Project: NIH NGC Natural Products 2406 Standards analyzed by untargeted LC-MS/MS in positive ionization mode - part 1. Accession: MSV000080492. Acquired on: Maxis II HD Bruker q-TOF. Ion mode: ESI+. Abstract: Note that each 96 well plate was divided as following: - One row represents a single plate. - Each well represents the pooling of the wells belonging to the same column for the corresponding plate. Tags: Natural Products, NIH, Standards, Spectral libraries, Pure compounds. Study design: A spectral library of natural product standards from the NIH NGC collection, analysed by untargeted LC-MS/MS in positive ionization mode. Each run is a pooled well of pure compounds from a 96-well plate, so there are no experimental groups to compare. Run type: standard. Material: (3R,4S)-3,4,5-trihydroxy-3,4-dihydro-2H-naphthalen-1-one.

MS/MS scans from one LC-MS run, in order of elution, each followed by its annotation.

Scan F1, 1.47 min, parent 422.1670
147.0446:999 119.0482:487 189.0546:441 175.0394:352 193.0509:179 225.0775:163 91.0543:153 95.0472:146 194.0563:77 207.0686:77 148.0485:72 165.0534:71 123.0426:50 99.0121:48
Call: C17H28NO11+; most likely C17H24O11 as [M+NH4]+. No structure assigned.
Peaks:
91.0543 C7H7+
119.0482 C8H7O+
123.0426 C7H7O2+
147.0446 C9H7O2+
165.0534 C9H9O3+
175.0394 C10H7O3+
189.0546 C11H9O3+
193.0509 C10H9O4+
225.0775 C11H13O5+
Ranked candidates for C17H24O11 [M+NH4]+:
Theviridoside, COC(=O)C1=COC(OC2OC(CO)C(O)C(O)C2O)C2C(CO)=CCC12O (19%)
Feretoside, COC(=O)C1=COC(OC2OC(CO)C(O)C(O)C2O)C2C(CO)=CC(O)C12 (17%)
gardenoside, COC(=O)C1=COC(OC2OC(CO)C(O)C(O)C2O)C2C1C=CC2(O)CO (8%)
other (56%)

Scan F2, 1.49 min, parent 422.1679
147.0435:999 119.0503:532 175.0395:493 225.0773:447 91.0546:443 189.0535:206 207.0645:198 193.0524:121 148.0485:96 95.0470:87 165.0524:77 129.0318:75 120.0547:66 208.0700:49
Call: C17H28NO11+; most likely C17H24O11 as [M+NH4]+. No structure assigned. Likely class: Prenol lipids.
Peaks:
91.0546 C7H7+
119.0503 C8H7O+
129.0318 C9H5O+
147.0435 C9H7O2+
175.0395 C10H7O3+
189.0535 C11H9O3+
207.0645 C11H11O4+
225.0773 C11H13O5+
Ranked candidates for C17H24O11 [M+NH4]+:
Theviridoside, COC(=O)C1=COC(OC2OC(CO)C(O)C(O)C2O)C2C(CO)=CCC12O (20%)
Feretoside, COC(=O)C1=COC(OC2OC(CO)C(O)C(O)C2O)C2C(CO)=CC(O)C12 (17%)
gardenoside, COC(=O)C1=COC(OC2OC(CO)C(O)C(O)C2O)C2C1C=CC2(O)CO (8%)
other (55%)

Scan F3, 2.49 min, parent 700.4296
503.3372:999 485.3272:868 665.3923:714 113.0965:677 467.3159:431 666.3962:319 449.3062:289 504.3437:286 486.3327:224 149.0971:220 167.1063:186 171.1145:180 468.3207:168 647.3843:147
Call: Composition C36H62NO12+; not identified further.
Peaks:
113.0965 C7H13O+
149.0971 C10H13O+
167.1063 C10H15O2+
449.3062 C23H45O8+
485.3272 C23H49O10+
503.3372 C30H47O6+
504.3437 C33H46NO3+
647.3843 C36H55O10+ loss of 2 H2O + NH3
665.3923 C36H57O11+ loss of H2O + NH3

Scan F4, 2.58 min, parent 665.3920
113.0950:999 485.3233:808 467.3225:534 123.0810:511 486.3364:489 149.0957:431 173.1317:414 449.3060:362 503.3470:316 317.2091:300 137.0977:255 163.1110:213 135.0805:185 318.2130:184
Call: Composition C36H57O11+; not identified further.
Peaks:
113.0950 C7H13O+
123.0810 C8H11O+
135.0805 C9H11O+
137.0977 C9H13O+
149.0957 C10H13O+
163.1110 C11H15O+
173.1317 C13H17+
317.2091 C20H29O3+
449.3060 C23H45O8+
467.3225 C23H47O9+
485.3233 C30H45O5+
503.3470 C34H47O3+
Ranked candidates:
CC(C)(O)CCC(=O)C(C)(O)C1C(O)CC2(C)C3CC=C4C(CC(O)C(OC5OC(CO)C(O)C(O)C5O)C4(C)C)C3(C)C(=O)CC12C as [M+H-H2O]+ (30%)
C=C(C)CCC(=O)C(C)(O)C1C(O)CC2(C)C3CC=C4C(CC(O)C(OC5OC(CO)C(O)C(O)C5O)C4(C)C)C3(C)C(=O)CC12C as [M+H]+ (5%)
CC(C)(O)CCC(=O)C(C)(O)C1C(O)CC2(C)C3CC=C4C(CC(OC5OC(CO)C(O)C(O)C5O)C(O)C4(C)C)C3(C)C(=O)CC12C as [M+H-H2O]+ (4%)
other (61%)

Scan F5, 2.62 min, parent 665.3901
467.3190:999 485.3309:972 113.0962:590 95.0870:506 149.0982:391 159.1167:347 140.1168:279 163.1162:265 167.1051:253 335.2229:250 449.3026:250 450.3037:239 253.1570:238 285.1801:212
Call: Composition C36H57O11+; not identified further.
Peaks:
95.0870 C7H11+
113.0962 C7H13O+
159.1167 C12H15+
167.1051 C10H15O2+
253.1570 C18H21O+
335.2229 C20H31O4+
Ranked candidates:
CC(C)(O)CCC(=O)C(C)(O)C1C(O)CC2(C)C3CC=C4C(CC(O)C(OC5OC(CO)C(O)C(O)C5O)C4(C)C)C3(C)C(=O)CC12C as [M+H-H2O]+ (10%)
C=C(C)CCC(=O)C(C)(O)C1C(O)CC2(C)C3CC=C4C(CC(O)C(OC5OC(CO)C(O)C(O)C5O)C4(C)C)C3(C)C(=O)CC12C as [M+H]+ (5%)
other (85%)

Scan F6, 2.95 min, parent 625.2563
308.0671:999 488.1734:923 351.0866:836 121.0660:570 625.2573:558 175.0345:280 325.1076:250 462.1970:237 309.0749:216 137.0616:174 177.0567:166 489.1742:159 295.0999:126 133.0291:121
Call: C36H37N2O8+; most likely C36H36N2O8 as [M+H]+. No structure assigned.
Peaks:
121.0660 C8H9O+
133.0291 C8H5O2+
137.0616 C8H9O2+
175.0345 C5H7N2O5+
325.1076 C19H17O5+
351.0866 C20H15O6+
488.1734 C28H26NO7+
625.2573 C36H37N2O8+ precursor
Ranked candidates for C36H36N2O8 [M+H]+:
COc1cc(C=C(Oc2ccc(C=CC(=O)NCCc3ccc(O)cc3)cc2OC)C(=O)NCCc2ccc(O)cc2)ccc1O (7%)
COc1ccc(C=C(Oc2ccc(C=CC(=O)NCCc3ccc(O)cc3)cc2OC)C(=O)NCCc2ccc(O)cc2)cc1O (3%)
other (90%)

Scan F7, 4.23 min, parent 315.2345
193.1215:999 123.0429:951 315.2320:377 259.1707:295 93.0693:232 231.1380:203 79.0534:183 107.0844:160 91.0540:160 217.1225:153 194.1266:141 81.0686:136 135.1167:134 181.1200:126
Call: C21H31O2+; most likely C21H30O2 as [M+H]+. No structure assigned.
Peaks:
79.0534 C6H7+
81.0686 C6H9+
91.0540 C7H7+
93.0693 C7H9+
107.0844 C8H11+
123.0429 C7H7O2+
135.1167 C10H15+
193.1215 C12H17O2+
217.1225 C14H17O2+ loss of C7H14
231.1380 C15H19O2+ loss of C6H12
259.1707 C17H23O2+ loss of C4H8
315.2320 C21H31O2+ precursor
Ranked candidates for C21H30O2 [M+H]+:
Cannabidiol, C=C(C)C1CCC(C)=CC1c1c(O)cc(CCCCC)cc1O (17%)
delta9-Tetrahydrocannabinol, CCCCCc1cc(O)c2c(c1)OC(C)(C)C1CCC(C)=CC21 (15%)
Abnormal cannabidiol, C=C(C)C1CCC(C)=CC1c1c(O)cc(O)cc1CCCCC (8%)
Isotetrahydrocannabinol, C=C(C)C1CCC2(C)CC1c1c(O)cc(CCCCC)cc1O2 (6%)
CC=CC1CCC(C)=CC1c1c(O)cc(CCCCC)cc1O (4%)
other (50%)
